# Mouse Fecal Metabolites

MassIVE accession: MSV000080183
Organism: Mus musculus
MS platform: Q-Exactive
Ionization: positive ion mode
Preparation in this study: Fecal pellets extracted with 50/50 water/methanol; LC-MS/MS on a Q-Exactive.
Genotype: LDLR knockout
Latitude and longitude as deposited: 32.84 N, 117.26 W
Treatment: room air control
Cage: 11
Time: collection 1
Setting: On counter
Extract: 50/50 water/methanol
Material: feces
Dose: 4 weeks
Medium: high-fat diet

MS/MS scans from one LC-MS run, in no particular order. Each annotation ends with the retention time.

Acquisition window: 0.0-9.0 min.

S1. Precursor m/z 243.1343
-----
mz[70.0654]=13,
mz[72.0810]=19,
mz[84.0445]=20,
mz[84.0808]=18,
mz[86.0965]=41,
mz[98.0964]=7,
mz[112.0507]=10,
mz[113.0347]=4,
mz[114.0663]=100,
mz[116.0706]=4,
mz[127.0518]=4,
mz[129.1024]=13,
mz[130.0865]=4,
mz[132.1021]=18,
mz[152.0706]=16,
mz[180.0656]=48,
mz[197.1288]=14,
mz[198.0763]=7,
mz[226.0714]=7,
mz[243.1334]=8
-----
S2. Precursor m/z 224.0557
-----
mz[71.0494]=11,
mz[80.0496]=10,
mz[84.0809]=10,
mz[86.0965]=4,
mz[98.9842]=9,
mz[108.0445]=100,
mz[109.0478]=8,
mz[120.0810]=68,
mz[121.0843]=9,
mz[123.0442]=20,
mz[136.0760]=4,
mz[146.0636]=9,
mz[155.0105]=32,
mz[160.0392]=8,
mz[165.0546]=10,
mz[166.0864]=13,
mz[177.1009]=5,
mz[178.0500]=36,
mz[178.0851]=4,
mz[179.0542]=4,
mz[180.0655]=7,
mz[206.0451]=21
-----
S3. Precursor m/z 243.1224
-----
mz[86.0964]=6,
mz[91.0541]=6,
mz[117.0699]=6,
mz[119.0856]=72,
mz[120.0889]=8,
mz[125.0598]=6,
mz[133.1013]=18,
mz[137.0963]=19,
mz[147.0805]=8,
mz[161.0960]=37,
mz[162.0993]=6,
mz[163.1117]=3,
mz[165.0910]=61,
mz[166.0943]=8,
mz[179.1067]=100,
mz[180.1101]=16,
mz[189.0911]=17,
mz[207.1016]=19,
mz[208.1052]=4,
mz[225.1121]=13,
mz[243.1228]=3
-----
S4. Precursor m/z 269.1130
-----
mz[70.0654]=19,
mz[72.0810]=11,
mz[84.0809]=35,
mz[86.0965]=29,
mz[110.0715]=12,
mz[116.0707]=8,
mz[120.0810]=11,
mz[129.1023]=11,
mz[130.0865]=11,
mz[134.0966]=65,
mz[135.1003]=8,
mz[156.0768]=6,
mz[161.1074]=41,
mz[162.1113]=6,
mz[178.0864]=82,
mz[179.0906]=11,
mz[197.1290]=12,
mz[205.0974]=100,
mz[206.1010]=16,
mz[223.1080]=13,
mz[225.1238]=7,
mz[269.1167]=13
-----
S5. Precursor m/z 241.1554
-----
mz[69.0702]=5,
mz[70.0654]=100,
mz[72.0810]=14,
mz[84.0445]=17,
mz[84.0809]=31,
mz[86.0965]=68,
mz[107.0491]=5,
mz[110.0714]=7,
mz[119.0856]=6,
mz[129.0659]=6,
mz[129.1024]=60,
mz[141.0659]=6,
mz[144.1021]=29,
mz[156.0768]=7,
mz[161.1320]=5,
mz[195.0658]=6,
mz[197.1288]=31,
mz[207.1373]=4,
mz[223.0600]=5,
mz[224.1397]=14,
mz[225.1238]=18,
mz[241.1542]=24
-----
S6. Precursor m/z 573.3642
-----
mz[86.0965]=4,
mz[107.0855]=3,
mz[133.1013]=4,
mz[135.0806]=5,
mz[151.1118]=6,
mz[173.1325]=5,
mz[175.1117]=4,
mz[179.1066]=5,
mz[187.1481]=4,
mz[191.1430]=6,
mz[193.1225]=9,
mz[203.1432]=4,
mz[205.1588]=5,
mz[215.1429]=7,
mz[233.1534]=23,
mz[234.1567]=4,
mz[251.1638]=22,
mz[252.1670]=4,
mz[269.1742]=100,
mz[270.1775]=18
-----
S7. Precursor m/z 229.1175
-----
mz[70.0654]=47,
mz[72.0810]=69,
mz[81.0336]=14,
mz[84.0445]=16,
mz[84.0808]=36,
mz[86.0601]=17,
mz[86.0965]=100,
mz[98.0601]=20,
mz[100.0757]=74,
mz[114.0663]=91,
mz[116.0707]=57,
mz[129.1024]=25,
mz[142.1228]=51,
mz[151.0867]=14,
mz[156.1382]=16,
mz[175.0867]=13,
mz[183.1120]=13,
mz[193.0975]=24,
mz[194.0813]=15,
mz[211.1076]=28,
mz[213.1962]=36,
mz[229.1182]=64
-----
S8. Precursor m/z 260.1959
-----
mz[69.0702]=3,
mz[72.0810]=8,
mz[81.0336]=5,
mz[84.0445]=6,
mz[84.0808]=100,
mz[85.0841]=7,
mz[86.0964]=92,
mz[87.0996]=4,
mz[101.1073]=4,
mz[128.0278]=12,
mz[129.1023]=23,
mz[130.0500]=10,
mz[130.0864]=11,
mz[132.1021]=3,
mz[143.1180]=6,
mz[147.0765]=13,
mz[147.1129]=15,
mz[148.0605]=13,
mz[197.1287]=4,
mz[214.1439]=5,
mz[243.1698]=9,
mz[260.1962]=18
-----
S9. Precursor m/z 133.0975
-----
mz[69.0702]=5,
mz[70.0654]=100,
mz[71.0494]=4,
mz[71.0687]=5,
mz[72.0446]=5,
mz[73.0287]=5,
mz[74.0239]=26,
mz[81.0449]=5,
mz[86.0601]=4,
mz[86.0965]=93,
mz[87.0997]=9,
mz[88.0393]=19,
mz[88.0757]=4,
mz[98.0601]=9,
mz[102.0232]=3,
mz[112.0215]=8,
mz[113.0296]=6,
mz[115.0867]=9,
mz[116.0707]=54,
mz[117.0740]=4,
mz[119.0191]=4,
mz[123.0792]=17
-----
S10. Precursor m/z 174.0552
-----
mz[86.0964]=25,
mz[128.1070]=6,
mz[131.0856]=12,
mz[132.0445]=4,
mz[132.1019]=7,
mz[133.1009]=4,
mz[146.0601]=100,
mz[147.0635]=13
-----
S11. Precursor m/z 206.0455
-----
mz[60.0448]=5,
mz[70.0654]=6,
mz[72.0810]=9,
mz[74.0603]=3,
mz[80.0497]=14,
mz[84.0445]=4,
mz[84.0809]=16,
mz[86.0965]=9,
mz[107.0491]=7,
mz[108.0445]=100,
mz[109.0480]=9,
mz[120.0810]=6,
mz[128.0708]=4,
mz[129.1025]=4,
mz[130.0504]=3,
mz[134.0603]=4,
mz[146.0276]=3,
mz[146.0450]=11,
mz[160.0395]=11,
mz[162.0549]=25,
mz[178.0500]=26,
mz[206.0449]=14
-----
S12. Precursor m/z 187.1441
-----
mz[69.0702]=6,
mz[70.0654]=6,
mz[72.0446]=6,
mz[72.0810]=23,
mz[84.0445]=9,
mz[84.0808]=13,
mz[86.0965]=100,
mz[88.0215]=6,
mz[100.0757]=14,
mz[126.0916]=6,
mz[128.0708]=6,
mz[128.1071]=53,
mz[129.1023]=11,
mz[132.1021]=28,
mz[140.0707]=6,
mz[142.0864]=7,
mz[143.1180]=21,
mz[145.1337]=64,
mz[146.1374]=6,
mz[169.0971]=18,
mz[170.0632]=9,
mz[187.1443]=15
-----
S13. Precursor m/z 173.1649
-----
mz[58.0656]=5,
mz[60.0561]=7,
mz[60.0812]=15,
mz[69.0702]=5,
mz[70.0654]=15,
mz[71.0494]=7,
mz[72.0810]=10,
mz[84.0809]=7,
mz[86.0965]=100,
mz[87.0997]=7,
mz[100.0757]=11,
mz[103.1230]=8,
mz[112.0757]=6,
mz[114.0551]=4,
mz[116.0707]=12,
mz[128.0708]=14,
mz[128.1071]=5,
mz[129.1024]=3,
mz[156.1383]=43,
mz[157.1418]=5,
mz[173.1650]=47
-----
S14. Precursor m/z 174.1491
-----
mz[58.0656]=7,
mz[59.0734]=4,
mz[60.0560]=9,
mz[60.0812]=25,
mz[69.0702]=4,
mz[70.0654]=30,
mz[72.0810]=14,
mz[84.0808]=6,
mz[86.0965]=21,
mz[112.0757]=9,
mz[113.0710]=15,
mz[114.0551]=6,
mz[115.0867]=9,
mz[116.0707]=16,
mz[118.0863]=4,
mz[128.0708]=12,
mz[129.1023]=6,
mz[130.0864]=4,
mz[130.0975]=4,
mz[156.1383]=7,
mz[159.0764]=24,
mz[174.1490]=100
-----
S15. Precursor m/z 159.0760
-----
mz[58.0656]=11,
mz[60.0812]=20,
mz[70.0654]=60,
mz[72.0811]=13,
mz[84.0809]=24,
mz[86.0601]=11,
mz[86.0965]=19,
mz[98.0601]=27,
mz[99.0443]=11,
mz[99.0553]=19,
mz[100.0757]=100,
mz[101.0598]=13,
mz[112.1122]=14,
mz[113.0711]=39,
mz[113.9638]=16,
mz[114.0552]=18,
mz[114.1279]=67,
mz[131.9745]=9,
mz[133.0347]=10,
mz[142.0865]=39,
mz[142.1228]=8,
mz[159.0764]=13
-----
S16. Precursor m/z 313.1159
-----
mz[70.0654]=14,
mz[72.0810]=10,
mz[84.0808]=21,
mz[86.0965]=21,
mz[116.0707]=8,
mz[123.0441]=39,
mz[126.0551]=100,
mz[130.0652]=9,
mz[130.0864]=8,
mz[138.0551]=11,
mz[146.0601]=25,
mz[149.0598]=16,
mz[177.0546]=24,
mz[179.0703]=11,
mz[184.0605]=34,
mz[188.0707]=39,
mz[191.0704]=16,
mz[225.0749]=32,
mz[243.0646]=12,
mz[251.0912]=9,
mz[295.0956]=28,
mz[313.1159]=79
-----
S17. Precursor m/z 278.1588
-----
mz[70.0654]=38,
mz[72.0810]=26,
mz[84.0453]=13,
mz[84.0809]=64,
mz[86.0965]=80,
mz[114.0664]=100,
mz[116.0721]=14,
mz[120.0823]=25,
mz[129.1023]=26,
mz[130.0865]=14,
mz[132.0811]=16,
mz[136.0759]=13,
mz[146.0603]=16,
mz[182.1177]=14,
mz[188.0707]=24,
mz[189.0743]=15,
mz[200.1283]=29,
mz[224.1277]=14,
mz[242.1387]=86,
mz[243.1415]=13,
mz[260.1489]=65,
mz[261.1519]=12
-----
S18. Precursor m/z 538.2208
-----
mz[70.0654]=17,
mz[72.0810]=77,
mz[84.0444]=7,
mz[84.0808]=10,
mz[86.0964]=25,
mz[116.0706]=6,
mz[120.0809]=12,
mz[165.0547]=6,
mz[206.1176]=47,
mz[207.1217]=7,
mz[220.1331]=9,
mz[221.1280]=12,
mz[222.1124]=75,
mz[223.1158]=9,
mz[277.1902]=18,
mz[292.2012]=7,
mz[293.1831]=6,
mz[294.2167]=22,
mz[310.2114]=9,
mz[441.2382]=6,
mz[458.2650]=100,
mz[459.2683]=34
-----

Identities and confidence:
S1 (243.1343): Ion formula C11H19N2O4+; adduct and structure open. Elutes at 0.85 min.
Peaks: m/z 243.1334 C11H19N2O4+ precursor; m/z 198.0763 C9H12NO4+ loss of C2H7N; m/z 197.1288 C10H17N2O2+ loss of CH2O2; m/z 180.0656 C9H10NO3+ loss of C2H9NO; m/z 152.0706 C8H10NO2+ loss of C3H9NO2; m/z 132.1021 C6H14NO2+; m/z 130.0865 C6H12NO2+; m/z 129.1024 C6H13N2O+; m/z 98.0964 C6H12N+; m/z 86.0965 C5H12N+; m/z 84.0808 C5H10N+; m/z 84.0445 C4H6NO+; m/z 72.0810 C4H10N+; m/z 70.0654 C4H8N+
S2 (224.0557): C10H10NO5+; most likely C10H9NO5 as [M+H]+. No structure assigned. Elutes at 0.80 min.
Structure candidates for C10H9NO5 [M+H]+, most likely first: O=Cc1ccc2n1C(CC(=O)O)C(=O)OC2 (in silico), p=0.09; O=C1C=CC(=NC(CC(=O)O)C(=O)O)C=C1 (in silico), p=0.04; something else, p=0.87
Peaks: m/z 206.0451 C10H8NO4+ loss of H2O; m/z 180.0655 C9H10NO3+ loss of CO2; m/z 178.0500 C9H8NO3+ loss of CH2O2; m/z 165.0546 C9H9O3+ loss of CHNO2; m/z 160.0392 C9H6NO2+ loss of CH2O2 + H2O; m/z 136.0760 C8H10NO+ loss of C2O4; m/z 123.0442 C7H7O2+; m/z 108.0445 C6H6NO+; m/z 80.0496 C5H6N+; m/z 71.0494 C4H7O+
S3 (243.1224): C12H19O5+; most likely C12H18O5 as [M+H]+. No structure assigned. Elutes at 2.37 min.
Structure candidates for C12H18O5 [M+H]+, most likely first: O=C(O)CCC12CCCCC1(O)OC(=O)CC2, p=0.10; O=C(O)CCC1(CCC(=O)O)CCCCC1=O, p=0.09; O=C(O)CCCCC1C(=O)CCC1CC(=O)O (in silico), p=0.07; CC1CCC(CC(=O)O)C(CCC(=O)O)C1=O, p=0.05; 3-[3-(2-carboxyethyl)-2-oxocyclohexyl]propanoic acid, O=C(O)CCC1CCCC(CCC(=O)O)C1=O, p=0.04; something else, p=0.65
Peaks: m/z 243.1228 C12H19O5+ precursor; m/z 225.1121 C12H17O4+ loss of H2O; m/z 207.1016 C12H15O3+ loss of 2 H2O; m/z 189.0911 C12H13O2+ loss of 3 H2O; m/z 179.1067 C11H15O2+ loss of CH2O2 + H2O; m/z 165.0910 C10H13O2+ loss of C2H6O3; m/z 161.0960 C11H13O+ loss of CH6O4; m/z 147.0805 C10H11O+ loss of C2H8O4; m/z 137.0963 C9H13O+; m/z 133.1013 C10H13+; m/z 125.0598 C7H9O2+; m/z 119.0856 C9H11+; m/z 117.0699 C9H9+; m/z 91.0541 C7H7+
S4 (269.1130): C12H17N2O5+; most likely C12H16N2O5 as [M+H]+. No structure assigned. Class: Carboxylic acids and derivatives. Elutes at 1.84 min.
Structure candidates for C12H16N2O5 [M+H]+, most likely first: NC(CCCCn1c(C=O)ccc1C(=O)O)C(=O)O (in silico), p=0.18; something else, p=0.82
Peaks: m/z 225.1238 C11H17N2O3+ loss of CO2; m/z 223.1080 C11H15N2O3+ loss of CH2O2; m/z 205.0974 C11H13N2O2+ loss of CH2O2 + H2O; m/z 197.1290 C10H17N2O2+ loss of C2O3; m/z 178.0864 C10H12NO2+ loss of C2H5NO3; m/z 161.1074 C10H13N2+; m/z 134.0966 C9H12N+; m/z 130.0865 C6H12NO2+; m/z 129.1023 C6H13N2O+; m/z 120.0810 C8H10N+; m/z 116.0707 C5H10NO2+; m/z 86.0965 C5H12N+; m/z 84.0809 C5H10N+; m/z 72.0810 C4H10N+; m/z 70.0654 C4H8N+
S5 (241.1554): Ion formula C12H21N2O3+; adduct and structure open. Class: Carboxylic acids and derivatives. Elutes at 1.75 min.
Structure candidates for C12H20N2O3 [M+H]+, most likely first: O=C(NC1(C(=O)O)CCCCC1)C1CCCN1, p=0.15; 6-amino-2-[[(2E,4E)-hexa-2,4-dienoyl]amino]hexanoic acid, CC=CC=CC(=O)NC(CCCCN)C(=O)O, p=0.14; something else, p=0.71
Peaks: m/z 241.1542 C12H21N2O3+ precursor; m/z 225.1238 C11H17N2O3+ loss of CH4; m/z 197.1288 C10H17N2O2+ loss of C2H4O; m/z 144.1021 C7H14NO2+ loss of C5H7NO; m/z 141.0659 C6H9N2O2+; m/z 129.1024 C6H13N2O+; m/z 129.0659 C5H9N2O2+; m/z 119.0856 C9H11+; m/z 107.0491 C7H7O+; m/z 86.0965 C5H12N+; m/z 84.0809 C5H10N+; m/z 84.0445 C4H6NO+; m/z 72.0810 C4H10N+; m/z 70.0654 C4H8N+; m/z 69.0702 C5H9+
S6 (573.3642): Ion formula C30H53O10+; adduct and structure open. Elutes at 2.01 min.
Peaks: m/z 269.1742 C15H25O4+; m/z 251.1638 C15H23O3+; m/z 233.1534 C15H21O2+; m/z 215.1429 C15H19O+; m/z 205.1588 C14H21O+; m/z 193.1225 C12H17O2+; m/z 191.1430 C13H19O+; m/z 187.1481 C14H19+; m/z 179.1066 C11H15O2+; m/z 175.1117 C12H15O+; m/z 173.1325 C13H17+; m/z 151.1118 C10H15O+; m/z 135.0806 C9H11O+
S7 (229.1175): Ion formula C10H17N2O4+; adduct and structure open. Class: Carboxylic acids and derivatives. Elutes at 0.49 min.
Peaks: m/z 229.1182 C10H17N2O4+ precursor; m/z 211.1076 C10H15N2O3+ loss of H2O; m/z 194.0813 C10H12NO3+ loss of H2O + NH3; m/z 193.0975 C10H13N2O2+ loss of 2 H2O; m/z 183.1120 C9H15N2O2+ loss of CH2O2; m/z 175.0867 C10H11N2O+ loss of 3 H2O; m/z 151.0867 C8H11N2O+ loss of C2H6O3; m/z 142.1228 C8H16NO+ loss of C2HNO3; m/z 129.1024 C6H13N2O+; m/z 116.0707 C5H10NO2+; m/z 100.0757 C5H10NO+; m/z 98.0601 C5H8NO+; m/z 86.0965 C5H12N+; m/z 86.0601 C4H8NO+; m/z 84.0808 C5H10N+; m/z 84.0445 C4H6NO+; m/z 81.0336 C5H5O+; m/z 72.0810 C4H10N+; m/z 70.0654 C4H8N+
S8 (260.1959): [M+H]+, C12H25N3O3, CCC(C)C(NC(=O)C(N)CCCCN)C(=O)O, Lysyl-Isoleucine [level 2] No standard was run, so an isomer is possible. Compound class: Organic acids and derivatives > Carboxylic acids and derivatives. Elutes at 0.45 min.
Peaks: m/z 260.1962 C12H26N3O3+ precursor; m/z 243.1698 C12H23N2O3+ loss of NH3; m/z 147.1129 C6H15N2O2+; m/z 147.0765 C5H11N2O3+; m/z 143.1180 C7H15N2O+; m/z 132.1021 C6H14NO2+; m/z 130.0864 C6H12NO2+; m/z 130.0500 C5H8NO3+; m/z 129.1023 C6H13N2O+; m/z 101.1073 C5H13N2+; m/z 86.0964 C5H12N+; m/z 84.0808 C5H10N+; m/z 84.0445 C4H6NO+; m/z 81.0336 C5H5O+; m/z 72.0810 C4H10N+; m/z 69.0702 C5H9+
S9 (133.0975): Ion formula C5H13N2O2+; adduct and structure open. Class: Carboxylic acids and derivatives. Elutes at 0.30 min.
Peaks: m/z 116.0707 C5H10NO2+ loss of NH3; m/z 115.0867 C5H11N2O+ loss of H2O; m/z 98.0601 C5H8NO+ loss of H2O + NH3; m/z 88.0757 C4H10NO+ loss of CH3NO; m/z 88.0393 C3H6NO2+ loss of C2H7N; m/z 86.0601 C4H8NO+ loss of CH5NO; m/z 81.0449 C4H5N2+ loss of CH8O2; m/z 74.0239 C2H4NO2+ loss of C3H9N; m/z 73.0287 C3H5O2+ loss of C2H8N2; m/z 72.0446 C3H6NO+ loss of C2H7NO; m/z 71.0494 C4H7O+ loss of CH6N2O; m/z 70.0654 C4H8N+ loss of CH5NO2
S10 (174.0552): Ion formula C10H8NO2+; adduct and structure open. Elutes at 2.14 min.
Structure candidates, most likely first: N-Phenylmaleimide, O=C1C=CC(=O)N1c1ccccc1 as [M+H]+, p=0.09; (2-oxo-2,3-dihydro-1H-indol-3-yl)acetic acid, O=C(O)CC1C(O)=Nc2ccccc21 as [M+H-H2O]+, p=0.06; something else, p=0.85
Peaks: m/z 146.0601 C9H8NO+ loss of CO
S11 (206.0455): Ion formula C10H8NO4+; adduct and structure open. Elutes at 0.78 min.
Peaks: m/z 206.0449 C10H8NO4+ precursor; m/z 178.0500 C9H8NO3+ loss of CO; m/z 162.0549 C9H8NO2+ loss of CO2; m/z 160.0395 C9H6NO2+ loss of CH2O2; m/z 108.0445 C6H6NO+ loss of C4H2O3; m/z 107.0491 C7H7O+ loss of C3HNO3
S12 (187.1441): C9H19N2O2+; most likely C9H18N2O2 as [M+H]+. No structure assigned. Class: Carboxylic acids and derivatives. Elutes at 0.86 min.
Structure candidates for C9H18N2O2 [M+H]+, most likely first: N-(5-acetamidopentyl)acetamide, CC(=O)NCCCCCNC(C)=O, p=0.30; something else, p=0.70
Peaks: m/z 187.1443 C9H19N2O2+ precursor; m/z 145.1337 C7H17N2O+ loss of C2H2O; m/z 143.1180 C7H15N2O+ loss of C2H4O; m/z 142.0864 C7H12NO2+ loss of C2H7N; m/z 132.1021 C6H14NO2+ loss of C3H5N; m/z 129.1023 C6H13N2O+ loss of C3H6O; m/z 128.1071 C7H14NO+ loss of C2H5NO; m/z 128.0708 C6H10NO2+ loss of C3H9N; m/z 126.0916 C7H12NO+ loss of C2H7NO; m/z 100.0757 C5H10NO+ loss of C4H9NO; m/z 86.0965 C5H12N+; m/z 84.0808 C5H10N+; m/z 84.0445 C4H6NO+; m/z 72.0810 C4H10N+; m/z 72.0446 C3H6NO+; m/z 70.0654 C4H8N+; m/z 69.0702 C5H9+
S13 (173.1649): C9H21N2O+; most likely C9H20N2O as [M+H]+. No structure assigned. Class: Carboximidic acids and derivatives. Elutes at 0.55 min.
Peaks: m/z 173.1650 C9H21N2O+ precursor; m/z 156.1383 C9H18NO+ loss of NH3; m/z 128.1071 C7H14NO+ loss of C2H7N; m/z 103.1230 C5H15N2+ loss of C4H6O; m/z 100.0757 C5H10NO+ loss of C4H11N; m/z 86.0965 C5H12N+ loss of C4H9NO; m/z 84.0809 C5H10N+ loss of C4H11NO; m/z 72.0810 C4H10N+; m/z 71.0494 C4H7O+; m/z 70.0654 C4H8N+; m/z 69.0702 C5H9+; m/z 60.0812 C3H10N+; m/z 58.0656 C3H8N+
S14 (174.1491): Ion formula C9H20NO2+; adduct and structure open. Elutes at 0.52 min.
Peaks: m/z 174.1490 C9H20NO2+ precursor; m/z 156.1383 C9H18NO+ loss of H2O; m/z 130.0864 C6H12NO2+ loss of C3H8; m/z 118.0863 C5H12NO2+ loss of C4H8; m/z 116.0707 C5H10NO2+ loss of C4H10; m/z 112.0757 C6H10NO+ loss of C3H10O; m/z 86.0965 C5H12N+ loss of C4H8O2; m/z 84.0808 C5H10N+ loss of C4H10O2; m/z 72.0810 C4H10N+; m/z 70.0654 C4H8N+; m/z 69.0702 C5H9+; m/z 60.0812 C3H10N+; m/z 58.0656 C3H8N+
S15 (159.0760): C6H11N2O3+; most likely C6H10N2O3 as [M+H]+. No structure assigned. Elutes at 0.52 min.
Structure candidates for C6H10N2O3 [M+H]+, most likely first: 6-methyl-2-oxo-1,3-diazinane-4-carboxylic acid, CC1CC(C(=O)O)NC(=O)N1, p=0.07; 2-(5-methyl-2-oxoimidazolidin-4-yl)acetic acid, CC1NC(=O)NC1CC(=O)O, p=0.03; CC(=N)C(=O)NC(C)C(=O)O (in silico), p=0.03; something else, p=0.87
Peaks: m/z 159.0764 C6H11N2O3+ precursor; m/z 114.0552 C5H8NO2+ loss of CH3NO; m/z 113.0711 C5H9N2O+ loss of CH2O2; m/z 101.0598 C5H9O2+ loss of CH2N2O; m/z 100.0757 C5H10NO+ loss of CHNO2; m/z 99.0553 C4H7N2O+ loss of C2H4O2; m/z 99.0443 C5H7O2+ loss of CH4N2O; m/z 98.0601 C5H8NO+ loss of CH3NO2; m/z 86.0601 C4H8NO+ loss of C2H3NO2; m/z 84.0809 C5H10N+ loss of CHNO3; m/z 72.0811 C4H10N+ loss of C2HNO3; m/z 70.0654 C4H8N+ loss of C2H3NO3; m/z 60.0812 C3H10N+ loss of C3HNO3; m/z 58.0656 C3H8N+
S16 (313.1159): C17H17N2O4+; most likely C17H16N2O4 as [M+H]+. No structure assigned. Elutes at 2.39 min.
Structure candidates for C17H16N2O4 [M+H]+, most likely first: Calipyridone C, Cc1cc(O)cc(=O)n1C(Cc1c[nH]c2ccccc12)C(=O)O, p=0.50; 2-(2,6-dihydroxyanilino)-3-(1H-indol-3-yl)propanoic acid, O=C(O)C(Cc1c[nH]c2ccccc12)Nc1c(O)cccc1O, p=0.03; something else, p=0.47
Peaks: m/z 313.1159 C17H17N2O4+ precursor; m/z 243.0646 C14H11O4+ loss of C3H6N2; m/z 191.0704 C11H11O3+; m/z 188.0707 C11H10NO2+; m/z 184.0605 C8H10NO4+; m/z 179.0703 C10H11O3+; m/z 177.0546 C10H9O3+; m/z 149.0598 C9H9O2+; m/z 146.0601 C9H8NO+; m/z 138.0551 C7H8NO2+; m/z 130.0652 C9H8N+; m/z 126.0551 C6H8NO2+; m/z 123.0441 C7H7O2+; m/z 116.0707 C5H10NO2+; m/z 84.0808 C5H10N+; m/z 72.0810 C4H10N+; m/z 70.0654 C4H8N+
S17 (278.1588): C12H24NO6+; most likely C12H23NO6 as [M+H]+. No structure assigned. Elutes at 1.36 min.
Peaks: m/z 260.1489 C12H22NO5+ loss of H2O; m/z 242.1387 C12H20NO4+ loss of 2 H2O; m/z 224.1277 C12H18NO3+ loss of 3 H2O; m/z 200.1283 C10H18NO3+ loss of C2H6O3; m/z 189.0743 C8H13O5+ loss of C4H11NO; m/z 182.1177 C10H16NO2+ loss of C2H8O4; m/z 146.0603 C9H8NO+; m/z 136.0759 C8H10NO+; m/z 132.0811 C9H10N+; m/z 130.0865 C6H12NO2+; m/z 120.0823 C8H10N+; m/z 86.0965 C5H12N+; m/z 84.0809 C5H10N+; m/z 84.0453 C4H6NO+; m/z 72.0810 C4H10N+; m/z 70.0654 C4H8N+
S18 (538.2208): C25H36N3O8S+; most likely C25H35N3O8S as [M+H]+. No structure assigned. Elutes at 2.22 min.
Peaks: m/z 458.2650 C25H36N3O5+ loss of SO3; m/z 441.2382 C25H33N2O5+ loss of H3NO3S; m/z 310.2114 C16H28N3O3+; m/z 294.2167 C16H28N3O2+; m/z 292.2012 C16H26N3O2+; m/z 277.1902 C16H25N2O2+; m/z 222.1124 C12H16NO3+; m/z 221.1280 C12H17N2O2+; m/z 220.1331 C13H18NO2+; m/z 206.1176 C12H16NO2+; m/z 165.0547 C9H9O3+; m/z 120.0809 C8H10N+; m/z 116.0706 C5H10NO2+; m/z 86.0964 C5H12N+; m/z 84.0808 C5H10N+; m/z 84.0444 C4H6NO+; m/z 72.0810 C4H10N+; m/z 70.0654 C4H8N+
